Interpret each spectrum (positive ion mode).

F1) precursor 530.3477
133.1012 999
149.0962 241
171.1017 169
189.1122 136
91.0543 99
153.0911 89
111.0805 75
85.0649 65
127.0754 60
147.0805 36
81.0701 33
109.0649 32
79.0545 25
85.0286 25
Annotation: The ion is C31H48NO6+. Likely class: Benzene and substituted derivatives. Confidence 0.97. Eluted at 10.7 min.

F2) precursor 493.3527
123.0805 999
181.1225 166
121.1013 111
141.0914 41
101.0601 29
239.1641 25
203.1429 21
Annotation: Peaks explained: 181.1225 C11H17O2+, 141.0914 C8H13O2+. Best ion formula, uncertain: C29H49O6+. Confidence 0.65. Eluted at 10.9 min.

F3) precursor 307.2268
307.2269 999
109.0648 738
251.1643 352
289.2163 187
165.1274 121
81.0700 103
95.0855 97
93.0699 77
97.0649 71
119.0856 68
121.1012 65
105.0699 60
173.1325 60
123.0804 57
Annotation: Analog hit: FA 18:3 | [M+H]+ | delta +27.9949 | +CO. Ion C19H31O3+, neutral C19H30O3. The scaffold is a hypothesis. Eluted at 10.7 min.

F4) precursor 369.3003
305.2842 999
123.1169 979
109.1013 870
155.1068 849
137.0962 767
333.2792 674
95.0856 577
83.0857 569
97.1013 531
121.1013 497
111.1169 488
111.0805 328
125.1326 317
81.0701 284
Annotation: The ion is C22H41O4+. Confidence 1.00. Eluted at 10.6 min.

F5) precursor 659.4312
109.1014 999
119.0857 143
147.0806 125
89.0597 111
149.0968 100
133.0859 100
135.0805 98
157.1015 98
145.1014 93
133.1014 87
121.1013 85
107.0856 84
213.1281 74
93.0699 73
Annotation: Neutral formula C42H58O6 ([M+H]+); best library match Fucoxanthin, SMILES CC(=O)OC1CC(C)(C)C(=C=CC(C)=CC=CC(C)=CC=CC=C(C)C=CC=C(C)C(=O)CC23OC2(C)CC(O)CC3(C)C)C(C)(O)C1. Eluted at 10.8 min.

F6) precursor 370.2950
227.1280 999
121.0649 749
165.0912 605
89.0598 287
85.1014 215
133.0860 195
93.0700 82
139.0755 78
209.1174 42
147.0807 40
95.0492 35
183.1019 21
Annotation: Fragments: 227.1280 C12H19O4+, 121.0649 C8H9O+. Ion C21H40NO4+, likely [M+NH4]+ of C21H36O4; structure open. Confidence 0.99. Eluted at 10.6 min.
Chance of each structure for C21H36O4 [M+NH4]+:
  CCCCCCC(C)(C)c1ccc(OCCOCCOCCO)cc1: 0.29
  none of these: 0.71

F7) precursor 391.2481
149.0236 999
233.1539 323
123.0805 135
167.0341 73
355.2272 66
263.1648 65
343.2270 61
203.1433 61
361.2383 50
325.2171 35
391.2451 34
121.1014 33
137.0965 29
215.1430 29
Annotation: The ion is C23H35O5+. Confidence 0.99. Eluted at 10.5 min.

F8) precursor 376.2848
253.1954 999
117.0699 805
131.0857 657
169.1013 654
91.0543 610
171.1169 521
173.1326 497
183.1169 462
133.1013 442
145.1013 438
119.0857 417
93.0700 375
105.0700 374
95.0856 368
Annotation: Main product ions: 169.1013 C13H13+, 131.0857 C10H11+, 117.0699 C9H9+. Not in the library, but it fragments like FA 20:5 amide of valine offset by -26.0157 = -C2H2. Formula C23H37NO3, [M+H]+. The formula is firmer than the structure. Eluted at 10.6 min.

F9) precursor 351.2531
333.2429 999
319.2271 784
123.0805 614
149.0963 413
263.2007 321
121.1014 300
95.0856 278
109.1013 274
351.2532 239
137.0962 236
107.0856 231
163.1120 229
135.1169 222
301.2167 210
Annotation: Fragment formulas: 333.2429 C21H33O3+, 319.2271 C20H31O3+. The ion is C21H35O4+. Confidence 1.00. Eluted at 10.6 min.

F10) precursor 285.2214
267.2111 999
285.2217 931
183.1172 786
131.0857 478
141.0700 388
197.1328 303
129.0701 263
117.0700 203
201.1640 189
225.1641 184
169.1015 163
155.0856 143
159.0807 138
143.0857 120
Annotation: The ion is C20H29O+. Confidence 1.00. Eluted at 10.8 min.

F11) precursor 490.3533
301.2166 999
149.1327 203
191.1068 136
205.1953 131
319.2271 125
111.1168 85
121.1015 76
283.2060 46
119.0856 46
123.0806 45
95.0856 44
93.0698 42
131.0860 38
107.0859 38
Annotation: Best ion formula, uncertain: C29H48NO5+. Confidence 0.58. Eluted at 10.8 min.

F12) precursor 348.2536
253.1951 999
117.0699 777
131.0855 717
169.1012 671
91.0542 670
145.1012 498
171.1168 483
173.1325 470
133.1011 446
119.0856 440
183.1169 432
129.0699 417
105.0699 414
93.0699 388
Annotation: The ion is C21H34NO3+. Confidence 1.00. Eluted at 10.6 min.

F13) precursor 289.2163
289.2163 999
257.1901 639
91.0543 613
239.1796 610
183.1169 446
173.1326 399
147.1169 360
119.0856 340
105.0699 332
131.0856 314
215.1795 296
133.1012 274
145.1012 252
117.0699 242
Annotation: The ion is C19H29O2+. Confidence 1.00. Eluted at 10.5 min.

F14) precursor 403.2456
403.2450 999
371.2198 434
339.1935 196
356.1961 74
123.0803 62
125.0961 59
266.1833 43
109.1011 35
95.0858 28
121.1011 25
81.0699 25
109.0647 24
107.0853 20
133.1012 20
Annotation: Assigned ions: 371.2198 C21H32NaO4+, 125.0961 C8H13O+. Ion C22H36NaO5+, likely [M+Na]+ of C22H36O5; structure open. Confidence 0.92. Eluted at 10.5 min.
Chance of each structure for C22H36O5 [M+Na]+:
  COC1OC2(OC)CC(O)C(C)C2C2C(C(C)=CCC=C(C)C)CC(O)C12: 0.08
  CCCCCC(C=CC1C(OC)CC(=O)C1CC=CCCCC(=O)O)OC: 0.05
  none of these: 0.87

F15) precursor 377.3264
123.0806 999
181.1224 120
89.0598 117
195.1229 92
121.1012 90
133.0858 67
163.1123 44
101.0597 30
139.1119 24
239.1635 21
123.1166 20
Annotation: Ion C21H45O5+, likely [M+H]+ of C21H44O5; structure open. Confidence 0.95. Eluted at 10.9 min.
Chance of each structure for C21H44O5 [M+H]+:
  2-[2-[2-(2-tridecoxyethoxy)ethoxy]ethoxy]ethanol, CCCCCCCCCCCCCOCCOCCOCCOCCO: 0.51
  none of these: 0.49

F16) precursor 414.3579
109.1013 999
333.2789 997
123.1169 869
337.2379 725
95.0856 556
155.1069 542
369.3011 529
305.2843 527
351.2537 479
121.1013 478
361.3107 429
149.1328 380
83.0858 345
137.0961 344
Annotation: Main product ions: 333.2789 C22H37O2+, 123.1169 C9H15+, 109.1013 C8H13+. Ion C24H48NO4+, likely [M+NH4]+ of C24H44O4; structure open. Confidence 0.97. Eluted at 10.5 min.

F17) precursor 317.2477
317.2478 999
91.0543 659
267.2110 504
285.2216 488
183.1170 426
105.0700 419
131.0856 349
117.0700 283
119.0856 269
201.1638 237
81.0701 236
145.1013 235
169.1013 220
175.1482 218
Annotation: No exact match. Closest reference: FA 20:4;O ([M+H-H2O]+ 303.2319), shifted by +14.0157 (+CH2). Ion formula C21H33O2+. Likely change: one more CH2 (methylated form or homolog). The formula is firmer than the structure. Eluted at 10.8 min.

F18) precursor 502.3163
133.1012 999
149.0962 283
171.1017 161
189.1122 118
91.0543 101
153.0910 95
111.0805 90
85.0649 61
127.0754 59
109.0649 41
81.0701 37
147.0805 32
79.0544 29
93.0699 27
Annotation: Fragment formulas: 189.1122 C9H17O4+, 171.1017 C9H15O3+, 149.0962 C10H13O+, 91.0543 C7H7+. [M+NH4]+ of C29H40O6; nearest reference C(CC)c1ccc(C2OC(C(O)CO)C3OC(c4ccc(CCC)cc4)OC(CCC)C3O2)cc1, or a close isomer. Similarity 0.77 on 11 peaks. Eluted at 10.7 min.

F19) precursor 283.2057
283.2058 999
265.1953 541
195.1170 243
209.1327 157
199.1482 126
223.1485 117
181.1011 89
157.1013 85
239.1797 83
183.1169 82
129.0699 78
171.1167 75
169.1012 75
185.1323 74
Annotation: Fragment formulas: 265.1953 C20H25+, 195.1170 C15H15+. The ion is C20H27O+. Confidence 1.00. Eluted at 10.6 min.

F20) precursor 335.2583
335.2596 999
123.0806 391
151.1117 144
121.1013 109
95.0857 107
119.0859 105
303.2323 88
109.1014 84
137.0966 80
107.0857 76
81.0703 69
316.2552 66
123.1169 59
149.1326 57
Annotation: The ion is C21H35O3+. Confidence 0.99. Eluted at 10.8 min.

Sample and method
Organism or sample type: Pseudo-nitzschia cuspidata
Mass spectrometer: Q Exactive
Study design: Cultures of the diatom Pseudo-nitzschia cuspidata treated with jasmonic acid were analysed by LC-MS on a Q Exactive, alongside domoic acid and related standards, blanks and QC runs.
Method: Q Exactive
Treatment: jasmonic acid
Dataset: 220420 PcuspJA EnvMetabOrbi
